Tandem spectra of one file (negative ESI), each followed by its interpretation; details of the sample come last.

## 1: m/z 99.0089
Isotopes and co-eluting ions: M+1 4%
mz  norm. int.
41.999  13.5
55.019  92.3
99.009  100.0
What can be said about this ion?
Ion C4H3O3-, likely [M-H]- of C4H4O3; structure open. Retention 206 s. Collision energy 77.
Structure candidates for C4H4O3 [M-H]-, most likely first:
Succinic anhydride, O=C1CCC(=O)O1 33%
4-oxobut-3-enoic acid, O=C=CCC(=O)O 5%
3-methyloxirene-2-carboxylic acid, CC1=C(C(=O)O)O1 4%
2H-oxete-3-carboxylic acid, O=C(O)C1=COC1 4%
none of these 54%

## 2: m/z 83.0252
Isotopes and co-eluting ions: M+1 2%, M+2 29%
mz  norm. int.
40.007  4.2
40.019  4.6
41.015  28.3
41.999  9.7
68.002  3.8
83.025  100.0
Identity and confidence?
Ion C3H3N2O-, likely [M-H]- of C3H4N2O; structure open. Retention 206 s. Collision energy 77.
Structure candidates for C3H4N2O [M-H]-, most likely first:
N-cyanoacetamide, CC(=O)NC#N 25%
none of these 75%

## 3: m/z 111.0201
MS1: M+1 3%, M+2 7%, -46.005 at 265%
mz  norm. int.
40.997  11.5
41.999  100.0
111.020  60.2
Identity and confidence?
The ion is C4H3N2O2-. Retention 207 s. Collision energy 77.

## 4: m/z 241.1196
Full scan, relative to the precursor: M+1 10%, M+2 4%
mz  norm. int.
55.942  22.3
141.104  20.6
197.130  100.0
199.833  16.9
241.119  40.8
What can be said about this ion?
Ion C11H17N2O4-, likely [M-H]- of C11H18N2O4; structure open. Class: Carboxylic acids and derivatives. Retention 208 s. Collision energy 77.
Structure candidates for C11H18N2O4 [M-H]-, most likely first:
PyroglutamylIsoleucine, CCC(C)C(NC(=O)C1CCC(=O)N1)C(=O)O 47%
Pyroglutamylleucine, CC(C)CC(NC(=O)C1CCC(=O)N1)C(=O)O 10%
CC=C(NC(=O)C(NC=O)C(C)CC)C(=O)O (in silico) 6%
none of these 37%

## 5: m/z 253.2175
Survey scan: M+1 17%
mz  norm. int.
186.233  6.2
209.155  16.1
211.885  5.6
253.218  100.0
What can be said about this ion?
The ion is C16H29O2-. May be an in-source fragment. Retention 208 s. Collision energy 77.

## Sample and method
Sample origin: Escherichia coli
Mass spectrometer: Thermo Orbitrap Exploris 240
Sample metadata: dose: 4x MIC; material: bacterial cell pellet; time: 0 h; strain: clinical isolate
Title: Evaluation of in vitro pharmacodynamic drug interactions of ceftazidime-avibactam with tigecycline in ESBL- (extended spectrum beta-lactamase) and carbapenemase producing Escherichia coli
